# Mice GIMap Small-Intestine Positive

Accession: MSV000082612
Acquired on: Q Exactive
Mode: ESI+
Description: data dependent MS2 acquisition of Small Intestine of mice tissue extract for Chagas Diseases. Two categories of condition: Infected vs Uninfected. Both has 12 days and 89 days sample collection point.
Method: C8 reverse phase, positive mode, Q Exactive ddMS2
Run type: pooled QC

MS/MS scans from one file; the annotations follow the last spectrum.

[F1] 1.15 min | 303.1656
70.0651|11 [C4H8N+]
72.0806|11 [C4H10N+]
84.0806|16 [C5H10N+]
85.0395|12 [C3H5N2O+]
86.0963|100 [C5H12N+]
87.0551|29 [C3H7N2O+]
110.0235|28 [C5H4NO2+]
110.0711|14 [C5H8N3+]
115.0499|18 [C4H7N2O2+]
127.0500|23 [C5H7N2O2+]
132.1017|31 [C6H14NO2+]
143.1176|21 [C7H15N2O+]
172.0713|25 [C6H10N3O3+]
189.1231|32 [C8H17N2O3+]
223.1073|14 [C11H15N2O3+]
240.1337|15 [C11H18N3O3+]
269.1131|15
285.1560|17 [C12H21N4O4+]
[F2] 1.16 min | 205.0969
118.0648|38 [C8H8N+ from *c1c[nH]c2ccccc12]
130.0648|3 [C9H8N+ indolylmethyl (quinolinium)]
132.0805|10 [C9H10N+ from *Cc1c[nH]c2ccccc12]
142.0649|4 [C10H8N+]
143.0727|5
144.0805|20 [C10H10N+]
146.0597|91 [C9H8NO+]
159.0913|10 [C10H11N2+ tryptophan immonium]
170.0596|7 [C11H8NO+]
188.0702|100 [C11H10NO2+]
[F3] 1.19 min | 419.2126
55.0545|10 [C4H7+]
56.0497|11 [C3H6N+]
70.0651|17 [C4H8N+]
72.0807|100 [C4H10N+]
74.0599|22 [C3H8NO+]
84.0442|21 [C4H6NO+]
86.0962|89 [C5H12N+]
88.0391|20 [C3H6NO2+]
102.0548|18 [C4H8NO2+]
110.0711|9 [C5H8N3+]
126.0546|12 [C6H8NO2+]
159.0762|10 [C6H11N2O3+]
173.0916|11 [C7H13N2O3+]
187.1075|44 [C8H15N2O3+]
205.1181|17 [C8H17N2O4+]
215.1024|27 [C9H15N2O4+]
229.1180|10 [C10H17N2O4+]
241.0818|9 [C10H13N2O5+]
[F4] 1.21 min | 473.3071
70.0651|13 [C4H8N+]
72.0807|52 [C4H10N+]
84.0807|45 [C5H10N+]
86.0963|80 [C5H12N+]
87.0551|8 [C3H7N2O+]
129.1020|26 [C6H13N2O+]
130.0861|24 [C6H12NO2+]
138.0912|11 [C8H12NO+]
141.1020|17 [C7H13N2O+]
147.1125|25 [C6H15N2O2+]
155.1175|23 [C8H15N2O+]
183.1125|19 [C9H15N2O2+]
200.1391|60 [C9H18N3O2+]
228.1338|21 [C10H18N3O3+]
246.1807|19 [C11H24N3O3+]
327.2021|15 [C15H27N4O4+]
456.2820|8 [C21H38N5O6+]
473.3077|100 [C21H41N6O6+ precursor]
[F5] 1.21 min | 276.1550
60.0445|65 [C2H6NO+]
70.0287|3
70.0651|3
84.0806|4 [C5H10N+]
86.0963|100 [C5H12N+]
117.0656|27 [C4H9N2O2+]
120.0806|4
132.1017|68 [C6H14NO2+]
143.1177|23 [C7H15N2O+]
145.0605|34 [C5H9N2O3+]
189.1231|32 [C8H17N2O3+]
231.1328|3
276.1528|7 [C11H22N3O5+ precursor]
[F6] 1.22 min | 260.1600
69.0699|7 [C5H9+]
70.0651|10 [C4H8N+]
72.0807|8 [C4H10N+]
83.0602|6 [C4H7N2+]
84.0443|18 [C4H6NO+]
84.0806|47 [C5H10N+]
86.0963|100 [C5H12N+]
101.0708|10 [C4H9N2O+]
102.0549|6 [C4H8NO2+]
129.1020|15 [C6H13N2O+]
130.0861|14 [C6H12NO2+]
132.1017|11
143.1176|13 [C7H15N2O+]
147.0761|15 [C5H11N2O3+]
147.1125|15 [C6H15N2O2+]
171.1124|9 [C8H15N2O2+]
242.1494|8 [C11H20N3O3+]
243.1338|6 [C11H19N2O4+]
[F7] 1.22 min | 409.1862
70.0651|8 [C4H8N+]
81.0334|6 [C5H5O+]
84.0441|6 [C4H6NO+]
84.0807|15 [C5H10N+]
86.0962|3
110.0711|5 [C5H8N3+]
116.0703|3
118.0648|18 [C8H8N+]
120.0806|15 [C8H10N+]
129.1020|4
132.0801|4 [C9H10N+]
144.0806|11 [C10H10N+]
146.0598|60 [C9H8NO+]
147.0760|3
159.0911|6 [C10H11N2+]
170.0595|4 [C11H8NO+]
188.0704|100 [C11H10NO2+]
205.0969|41 [C11H13N2O2+]
[F8] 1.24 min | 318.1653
69.0699|7 [C5H9+]
70.0651|29 [C4H8N+]
72.0807|10 [C4H10N+]
84.0443|9 [C4H6NO+]
86.0963|100 [C5H12N+]
88.0392|4 [C3H6NO2+]
102.0548|8 [C4H8NO2+]
124.0392|5 [C6H6NO2+]
141.0657|5 [C6H9N2O2+]
141.1019|6 [C7H13N2O+]
159.0760|5 [C6H11N2O3+]
169.0968|4 [C8H13N2O2+]
183.1127|4 [C9H15N2O2+]
187.0713|6 [C7H11N2O4+]
189.1231|4 [C8H17N2O3+]
201.1230|26 [C9H17N2O3+]
205.0814|6 [C7H13N2O5+]
229.1178|18 [C10H17N2O4+]
[F9] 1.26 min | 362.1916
69.0698|8 [C5H9+]
70.0651|16 [C4H8N+]
74.0599|5 [C3H8NO+]
81.0334|4
84.0443|14 [C4H6NO+]
86.0963|100 [C5H12N+]
88.0391|4 [C3H6NO2+]
102.0548|12 [C4H8NO2+]
120.0653|13 [C4H10NO3+]
136.0616|12
152.0564|16
185.0917|3
213.0867|9 [C9H13N2O4+]
215.1387|24 [C10H19N2O3+]
231.0971|12 [C9H15N2O5+]
243.1334|34 [C11H19N2O4+]
249.1074|3
344.1799|5 [C15H26N3O6+]
[F10] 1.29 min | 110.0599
65.0387|4 [C5H5+]
67.0418|4
67.0542|2 [C5H7+]
68.0495|4 [C4H6N+]
68.0576|1
68.9821|2
69.0448|1
80.0494|2 [C5H6N+]
82.0650|22 [C5H8N+]
83.0603|3
86.9925|4
87.0037|3
92.0493|6 [C6H6N+]
93.0444|2
100.0242|2
105.0030|3
110.0599|100 [C6H8NO+ precursor]
[F11] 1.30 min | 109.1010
53.0389|30 [C4H5+]
55.0545|6 [C4H7+]
67.0543|100 [C5H7+]
79.0541|12 [C6H7+]
81.0334|62
81.0698|34 [C6H9+]
82.0650|17
90.9033|6
92.0494|6
109.1010|50 [C8H13+ precursor]
[F12] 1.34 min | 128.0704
55.0545|18 [C4H7+]
57.0449|15
70.0651|3
82.0650|100 [C5H8N+]
86.0598|6 [C4H8NO+]
100.0755|14 [C5H10NO+]
128.0704|50 [C6H10NO2+ precursor]
[F13] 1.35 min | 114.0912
68.0495|32 [C4H6N+]
69.0335|2 [C4H5O+]
69.0698|13 [C5H9+]
70.0368|2
71.0320|4
72.0443|5 [C3H6NO+]
72.0808|3 [C4H10N+]
72.9370|19
79.0541|11 [C6H7+]
86.0599|7 [C4H8NO+]
86.0711|12
90.9476|5
96.0443|2
96.0806|8 [C6H10N+]
97.0113|4
97.0647|3 [C6H9O+]
104.0816|2
114.0911|100 [C6H12NO+ precursor]
[F14] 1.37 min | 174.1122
56.0498|9 [C3H6N+]
72.0807|21 [C4H10N+]
84.0443|13 [C4H6NO+]
84.0806|10 [C5H10N+]
86.0058|43
86.0963|100 [C5H12N+]
100.0756|9 [C5H10NO+]
128.0162|28
128.0701|16 [C6H10NO2+]
128.1068|59 [C7H14NO+]
128.1430|11
132.0110|11
132.1018|19 [C6H14NO2+]
133.0077|13
146.0599|52
156.0650|9
159.0672|12
174.1129|9 [C8H16NO3+ precursor]
[F15] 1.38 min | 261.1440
55.0545|11 [C4H7+]
56.0497|7 [C3H6N+]
70.0651|14 [C4H8N+]
72.0807|100 [C4H10N+]
84.0442|91 [C4H6NO+]
84.0806|12 [C5H10N+]
86.0963|81 [C5H12N+]
87.0996|6
101.0708|6 [C4H9N2O+]
102.0548|23 [C4H8NO2+]
120.0806|13 [C8H10N+]
129.0652|7 [C5H9N2O2+]
132.1017|37 [C6H14NO2+]
144.0653|32 [C6H10NO3+]
162.0758|66 [C6H12NO4+]
197.1283|39 [C10H17N2O2+]
243.1335|52 [C11H19N2O4+]
261.1450|19 [C11H21N2O5+ precursor]
[F16] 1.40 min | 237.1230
61.0108|10
69.0698|7 [C5H9+]
72.0807|21 [C4H10N+]
84.0806|29 [C5H10N+]
86.0963|13 [C5H12N+]
87.0552|6 [C3H7N2O+]
110.0235|5 [C5H4NO2+]
113.1071|6 [C6H13N2+]
120.0806|100 [C8H10N+]
129.1020|10 [C6H13N2O+]
130.0861|16 [C6H12NO2+]
141.1019|7 [C7H13N2O+]
147.1125|16
166.0860|86 [C9H12NO2+]
177.0114|13
191.1176|6 [C11H15N2O+]
220.1308|11
237.1224|9 [C12H17N2O3+ precursor]
[F17] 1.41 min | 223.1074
120.0806|100 [C8H10N+ phenylalanine immonium]
166.0860|39 [C9H12NO2+ from *NC(Cc1ccccc1)C(=O)O]
177.1020|15 [C10H13N2O+]
223.1073|5 [C11H15N2O3+ precursor]
[F18] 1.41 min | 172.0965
55.0544|32 [C4H7+]
70.0651|65 [C4H8N+]
72.0443|36 [C3H6NO+]
72.0807|33 [C4H10N+]
84.0443|77 [C4H6NO+]
84.0807|48 [C5H10N+]
84.9596|79
89.0708|33
98.0598|33 [C5H8NO+]
126.0549|52 [C6H8NO2+]
126.0912|100 [C7H12NO+]
126.1277|61
127.0500|32
130.9663|57
148.9769|31
154.0860|33 [C8H12NO2+]
155.0447|33
172.0975|64 [C8H14NO3+ precursor]
[F19] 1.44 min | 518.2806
60.0447|3
70.0652|11 [C4H8N+]
72.0807|6 [C4H10N+]
84.0443|21 [C4H6NO+]
84.0807|100 [C5H10N+]
86.0963|26 [C5H12N+]
102.0547|11 [C4H8NO2+]
129.1020|31 [C6H13N2O+]
132.1017|3
147.0761|7 [C5H11N2O3+]
240.1343|7 [C11H18N3O3+]
518.2823|30 [C22H40N5O9+ precursor]
[F20] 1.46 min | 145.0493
53.0389|7 [C4H5+]
55.0180|5 [C3H3O+]
57.0338|6 [C3H5O+]
71.0491|33 [C4H7O+]
81.0334|10 [C5H5O+]
84.9596|11
85.0283|6 [C4H5O2+]
99.0440|100 [C5H7O2+]
99.0997|4
121.9660|5
122.0190|9
127.0388|21 [C6H7O3+]
145.0497|15 [C6H9O4+ precursor]

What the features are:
F1 (303.1656): C12H23N4O5+; most likely C12H22N4O5 as [M+H]+. No structure assigned.
Possible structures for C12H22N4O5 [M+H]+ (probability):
Asn-Gly-Ile, CCC(C)C(NC(=O)CNC(=O)C(N)CC(N)=O)C(=O)O (0.11)
Asn-Gly-Leu, CC(C)CC(NC(=O)CNC(=O)C(N)CC(N)=O)C(=O)O (0.06)
other (0.83)
F2 (205.0969): C11H12N2O2, seen as [M+H]+. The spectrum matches Tryptophan, NC(Cc1c[nH]c2ccccc12)C(=O)O (MSI level 2).
F3 (419.2126): C17H31N4O8+; most likely C17H30N4O8 as [M+H]+. No structure assigned.
F4 (473.3071): C21H41N6O6+; most likely C21H40N6O6 as [M+H]+. No structure assigned. Class: Polypeptides.
Possible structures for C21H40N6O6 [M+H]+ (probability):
CC(C)CC(NC(=O)C(N)CC(N)=O)C(=O)NC(C(=O)NC(CCCCN)C(=O)O)C(C)C (in silico) (0.17)
CCC(C)C(NC(=O)C(N)CC(N)=O)C(=O)NC(C(=O)NC(CCCCN)C(=O)O)C(C)C (in silico) (0.05)
other (0.78)
F5 (276.1550): C11H22N3O5+; most likely C11H21N3O5 as [M+H]+. No structure assigned. Class: Carboxylic acids and derivatives.
Possible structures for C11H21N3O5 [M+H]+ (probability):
Ser-Gly-Leu, CC(C)CC(NC(=O)CNC(=O)C(N)CO)C(=O)O (0.45)
Ser-Gly-Ile, CCC(C)C(NC(=O)CNC(=O)C(N)CO)C(=O)O (0.05)
other (0.50)
F6 (260.1600): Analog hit: Leu-Glu | CC(C)CC(N)C(=O)NC(CCC(=O)O)C(=O)O | [M+H]+ | delta -0.9840 | +HN -O. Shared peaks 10, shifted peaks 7. Formula C11H21N3O4, [M+H]+. The link is tentative.
F7 (409.1862): Composition C22H25N4O4+; not identified further.
Possible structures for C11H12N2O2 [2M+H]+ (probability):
Tryptophan, NC(Cc1c[nH]c2ccccc12)C(=O)O (0.30)
other (0.70)
F8 (318.1653): C13H24N3O6+; most likely C13H23N3O6 as [M+H]+. No structure assigned.
F9 (362.1916): C15H28N3O7+; most likely C15H27N3O7 as [M+H]+. No structure assigned.
Possible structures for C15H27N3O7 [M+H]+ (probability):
Ile-Glu-Thr, CCC(C)C(N)C(=O)NC(CCC(=O)O)C(=O)NC(C(=O)O)C(C)O (0.42)
Leu-Glu-Thr, CC(C)CC(N)C(=O)NC(CCC(=O)O)C(=O)NC(C(=O)O)C(C)O (0.07)
other (0.51)
F10 (110.0599): Composition C6H8NO+; not identified further.
F11 (109.1010): Composition C8H13+; not identified further.
F12 (128.0704): Composition C6H10NO2+; not identified further.
F13 (114.0912): Composition C6H12NO+; not identified further. Possibly formed in the source.
F14 (174.1122): C8H16NO3+; most likely C8H15NO3 as [M+H]+. No structure assigned.
Possible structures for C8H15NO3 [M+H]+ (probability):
N-acetyl-l-leucine, CC(=O)NC(CC(C)C)C(=O)O (0.47)
N-Acetyl-allo-isoleucine, CCC(C)C(NC(C)=O)C(=O)O (0.07)
N-acetyl-d-norleucine, CCCCC(NC(C)=O)C(=O)O (0.04)
other (0.42)
F15 (261.1440): C11H21N2O5+; most likely C11H20N2O5 as [M+H]+. No structure assigned.
Possible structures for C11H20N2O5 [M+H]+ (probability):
glutamylisoleucine, CCC(C)C(NC(=O)C(N)CCC(=O)O)C(=O)O (0.10)
Glu-Leu, CC(C)CC(NC(=O)C(N)CCC(=O)O)C(=O)O (0.07)
other (0.83)
F16 (237.1230): C12H17N2O3+; most likely C12H16N2O3 as [M+H]+. No structure assigned.
Possible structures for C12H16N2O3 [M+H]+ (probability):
Ala-phe, CC(N)C(=O)NC(Cc1ccccc1)C(=O)O (0.26)
beta-Ala-Phe, NCCC(=O)NC(Cc1ccccc1)C(=O)O (0.05)
2-[[2-(methylamino)acetyl]amino]-3-phenylpropanoic acid, CNCC(=O)NC(Cc1ccccc1)C(=O)O (in silico) (0.03)
other (0.66)
F17 (223.1074): Putatively Glycyl-L-phenylalanine (C11H14N2O3, [M+H]+): NCC(=O)NC(Cc1ccccc1)C(=O)O
F18 (172.0965): C8H14NO3+; most likely C8H13NO3 as [M+H]+. No structure assigned.
Possible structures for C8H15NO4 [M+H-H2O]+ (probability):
1,7.alpha.-Diepialexine, OCC1C(O)C(O)C2C(O)CCN12 (0.10)
other (0.90)
F19 (518.2806): Composition C22H40N5O9+; not identified further.
F20 (145.0493): Composition C6H9O4+; not identified further.
